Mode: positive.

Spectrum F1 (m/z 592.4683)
Main peaks (> 15 %): 104.107 [C5H14NO+],125.001,184.073,592.466 [C32H67NO6P+ (precursor)]
Other peaks (≤ 15 %): 86.099,105.109,166.062 [C5H13NO3P+],185.076
Assignment: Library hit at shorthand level: LPC O-24:1 | C32H66NO6P | [M+H]+. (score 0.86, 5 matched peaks). tR 9.8 min.

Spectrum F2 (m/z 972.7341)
Main peaks (> 15 %): 264.269 [C18H34N+],612.606 [C42H78NO+],630.616 [C42H80NO2+],631.621,954.728,955.730 [C54H101NO12+•]
Other peaks (≤ 15 %): 184.071,252.271,265.270,282.283,600.607 [C41H78NO+],613.615,632.620,648.633,956.726
Assignment: C54H102NO13+; most likely C54H101NO13 as [M+H]+. No structure assigned. Likely class: Sphingolipids. Estimated probability 0.98. tR 9.9 min.

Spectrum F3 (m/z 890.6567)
Main peaks (> 15 %): 184.072,264.264,548.536,549.549
Other peaks (≤ 15 %): 184.119,185.073,238.077,252.265,261.258 [C19H33+],265.269,266.085,266.271,284.307,305.287,369.434,530.521,531.520,628.521,629.540,725.539,874.661,886.631
Assignment: [M+H]+ of PC 44:6, C52H92NO8P (rule-based lipid annotation). tR 9.9 min.

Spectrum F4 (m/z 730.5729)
Main peaks (> 15 %): 184.073,337.272 [C21H37O3+],339.287 [C21H39O3+]
Other peaks (≤ 15 %): 185.075,307.296,338.276,340.292,392.292 [C20H43NO4P+],587.540,589.552
Assignment: Ion formula C41H81NO7P+; adduct and structure open. Estimated probability 1.00. tR 10.1 min.

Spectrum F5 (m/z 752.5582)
Main peaks (> 15 %): 184.073,185.076,361.273 [C23H37O3+],362.276
Other peaks (≤ 15 %): 109.102 [C8H13+],129.055 [C6H9O3+],133.102,147.115,186.078,203.179 [C15H23+],294.313,307.300 [C21H39O+],330.277 [C22H36NO+],337.273 [C21H37O3+],363.285,387.290 [C25H39O3+],390.277,392.292 [C20H43NO4P+],393.298 [C24H41O4+],609.521,611.538 [C41H71O3+],613.557 [C41H73O3+]
Assignment: Ion formula C43H79NO7P+; adduct and structure open. Estimated probability 0.99. tR 10.2 min.

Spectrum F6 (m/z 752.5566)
Main peaks (> 15 %): 184.073,185.076,361.272 [C23H37O3+],362.275,392.290 [C20H43NO4P+]
Other peaks (≤ 15 %): 119.085 [C9H11+],131.086 [C10H11+],133.100,135.117 [C10H15+],186.076,203.178 [C15H23+],269.226 [C20H29+],307.299 [C21H39O+],330.277 [C22H36NO+],337.272 [C21H37O3+],363.289 [C23H39O3+],387.290 [C25H39O3+],388.293,390.272,609.521,611.538 [C41H71O3+],613.549
Assignment: Ion formula C43H79NO7P+; adduct and structure open. Estimated probability 0.99. tR 10.2 min.

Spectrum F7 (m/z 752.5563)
Main peaks (> 15 %): 184.073,185.076,361.273 [C23H37O3+],362.277
Other peaks (≤ 15 %): 95.085 [C7H11+],119.085 [C9H11+],121.101 [C9H13+],129.057,133.100 [C10H13+],186.077,203.179 [C15H23+],269.223,307.301,330.274,337.273 [C21H37O3+],363.287,387.288 [C25H39O3+],390.276 [C20H41NO4P+],391.276,392.292,609.526,613.551 [C41H73O3+]
Assignment: Ion formula C43H79NO7P+; adduct and structure open. Likely class: Glycerophospholipids. Estimated probability 0.99. tR 10.2 min.

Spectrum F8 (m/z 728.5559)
Main peaks (> 15 %): 184.073,307.300 [C21H39O+],337.273 [C21H37O3+],338.275,339.287 [C21H39O3+],340.292,361.274 [C23H37O3+],362.276,363.284,392.291 [C20H43NO4P+],542.489,543.494 [C40H63+],666.481,667.482,725.555
Other peaks (≤ 15 %): 121.100 [C9H13+],146.981,294.314 [C20H40N+],364.267,364.295,668.489,726.564
Assignment: Ion formula C41H79NO7P+; adduct and structure open. Estimated probability 1.00. tR 10.2 min.

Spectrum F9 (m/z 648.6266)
Main peaks (> 15 %): 252.264,264.267 [C18H34N+],282.280 [C18H36NO+]
Other peaks (≤ 15 %): 102.094,253.267,265.270,266.277,280.298,284.289,613.607,630.618 [C42H80NO2+ (loss of H2O)],631.612,631.654
Assignment: Head-group and chain ions give ceramide: Cer 18:1;O2/24:1, C42H81NO3, [M+H]+. tR 10.3 min.

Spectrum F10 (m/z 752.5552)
Main peaks (> 15 %): 184.073,361.273 [C23H37O3+],362.276,363.283,392.290 [C20H43NO4P+]
Other peaks (≤ 15 %): 95.085 [C7H11+],121.102,133.099,135.115,147.116 [C11H15+],185.077,186.077,203.179 [C15H23+],307.298 [C21H39O+],337.270,339.289 [C21H39O3+],387.288 [C25H39O3+],390.274 [C20H41NO4P+],609.522,611.538 [C41H71O3+],613.555 [C41H73O3+],748.615
Assignment: Ion formula C43H79NO7P+; adduct and structure open. Estimated probability 0.99. tR 10.3 min.

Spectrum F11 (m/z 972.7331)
Main peaks (> 15 %): 264.268 [C18H34N+],612.608 [C42H78NO+],630.617 [C42H80NO2+],631.621,954.717
Other peaks (≤ 15 %): 265.270,282.275,600.607 [C41H78NO+],613.610,614.614,632.621,648.620,649.636,792.665,955.728 [C54H101NO12+•],956.727
Assignment: C54H102NO13+; most likely C54H101NO13 as [M+H]+. No structure assigned. Likely class: Sphingolipids. Estimated probability 0.99. tR 10.3 min.

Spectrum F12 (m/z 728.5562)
Main peaks (> 15 %): 184.072,337.272 [C21H37O3+],339.287 [C21H39O3+],340.292,361.277 [C26H35N+•],362.279,363.285,392.291 [C20H43NO4P+],542.492 [C36H64NO2+],543.491,666.482 [C38H69NO6P+ (loss of C3H10O)],667.485,725.554
Other peaks (≤ 15 %): 95.084,146.981,266.285 [C18H36N+],307.298 [C21H39O+],338.275,364.259 [C18H39NO4P+],587.537 [C39H71O3+],589.549,726.559
Assignment: Ion formula C41H79NO7P+; adduct and structure open. Estimated probability 1.00. tR 10.3 min.

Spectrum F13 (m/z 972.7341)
Main peaks (> 15 %): 264.269 [C18H34N+],630.616 [C42H80NO2+],631.621,954.721 [C54H100NO12+ (loss of H2O)]
Other peaks (≤ 15 %): 252.270,265.270,282.278 [C18H36NO+],612.607 [C42H78NO+],613.616,628.606,632.628,648.625 [C42H82NO3+],792.671,955.723,956.743
Assignment: C54H102NO13+; most likely C54H101NO13 as [M+H]+. No structure assigned. Estimated probability 0.98. tR 10.4 min.

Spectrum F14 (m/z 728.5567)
Main peaks (> 15 %): 184.073,337.272 [C21H37O3+],338.274,339.289 [C21H39O3+],361.272 [C23H37O3+],362.276,392.292 [C20H43NO4P+],542.490 [C36H64NO2+],543.495,666.480,667.483,725.556,726.555
Other peaks (≤ 15 %): 146.980,306.282,307.294,340.293,363.285,364.257,390.289,393.295,589.557
Assignment: Ion formula C41H79NO7P+; adduct and structure open. Likely class: Glycerophospholipids. Estimated probability 1.00. tR 10.5 min.

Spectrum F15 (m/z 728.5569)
Main peaks (> 15 %): 184.072,337.273 [C21H37O3+],338.274,339.288 [C21H39O3+],361.273 [C23H37O3+],362.275,363.291 [C26H37N+•],392.291 [C20H43NO4P+],542.488,543.493,666.480,667.486,725.557
Other peaks (≤ 15 %): 121.101 [C9H13+],146.981,307.297 [C21H39O+],340.289,364.260 [C18H39NO4P+],587.537 [C39H71O3+],589.552 [C39H73O3+],669.473,726.557
Assignment: Ion formula C41H79NO7P+; adduct and structure open. Likely class: Glycerophospholipids. Estimated probability 1.00. tR 10.5 min.

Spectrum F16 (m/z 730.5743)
Main peaks (> 15 %): 184.073,337.274 [C21H37O3+],339.289 [C21H39O3+]
Other peaks (≤ 15 %): 307.304,338.275,340.293,392.293,591.564
Assignment: Ion formula C41H81NO7P+; adduct and structure open. Estimated probability 1.00. tR 10.6 min.

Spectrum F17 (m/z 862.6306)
Main peaks (> 15 %): 184.073,520.508 [C34H66NO2+],676.533,799.525,859.604,860.598
Other peaks (≤ 15 %): 155.066,185.076,206.090,207.996,389.300,521.510,538.527,559.517,603.522,655.556,725.560 [C46H78O4P+],794.603 [C46H85NO7P+ (loss of C4H4O)],803.589 [C48H84O7P+ (loss of C2H5NO)],844.627,858.592,858.720
Assignment: Level 3: PC 42:6 | C50H88NO8P | [M+H]+. tR 10.6 min.

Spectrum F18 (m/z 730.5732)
Main peaks (> 15 %): 184.073,337.273 [C21H37O3+],339.288 [C21H39O3+]
Other peaks (≤ 15 %): 135.117 [C10H15+],146.983,185.077,307.300,338.276,340.293,392.294 [C27H38NO+],543.498
Assignment: Ion formula C41H81NO7P+; adduct and structure open. Estimated probability 1.00. tR 10.6 min.

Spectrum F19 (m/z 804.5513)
Main peaks (> 15 %): 184.073
Other peaks (≤ 15 %): 146.981,185.076,621.487,622.491,625.517,745.476 [C43H70O8P+ (loss of C3H9N)],746.476 [C42H69NO8P+ (loss of C4H10)],749.510 [C43H74O8P+ (loss of C3H5N)],802.659,804.553 [C46H79NO8P+ (precursor)]
Assignment: Lipid PC 38:7 (C46H78NO8P, [M+H]+); chains and positions are not fixed. Estimated probability 0.93. tR 10.9 min.

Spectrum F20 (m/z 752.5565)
Main peaks (> 15 %): 184.073,185.076,203.178 [C15H23+],361.273 [C23H37O3+],362.276,363.287 [C23H39O3+],390.278 [C27H36NO+],392.291 [C20H43NO4P+]
Other peaks (≤ 15 %): 133.101 [C10H13+],137.096 [C9H13O+],147.115,161.131,186.077,307.298 [C21H39O+],337.274 [C21H37O3+],387.285,609.527,611.537 [C41H71O3+],613.553 [C41H73O3+],709.514 [C41H74O7P+ (loss of C2H5N)],748.616,749.618
Assignment: Ion formula C43H79NO7P+; adduct and structure open. Estimated probability 0.99. tR 10.9 min.

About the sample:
Source: Homo sapiens
MS platform: maXis
Preparation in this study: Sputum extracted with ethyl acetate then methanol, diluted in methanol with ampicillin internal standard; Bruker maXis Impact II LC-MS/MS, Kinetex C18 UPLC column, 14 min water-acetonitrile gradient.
Run details: extract: ethyl acetate and methanol; method: Bruker maXis Impact II, C18 reversed-phase LC-MS/MS; material: sputum; clinical group: cystic fibrosis
Study: Longitudinal CF Sputum Samples
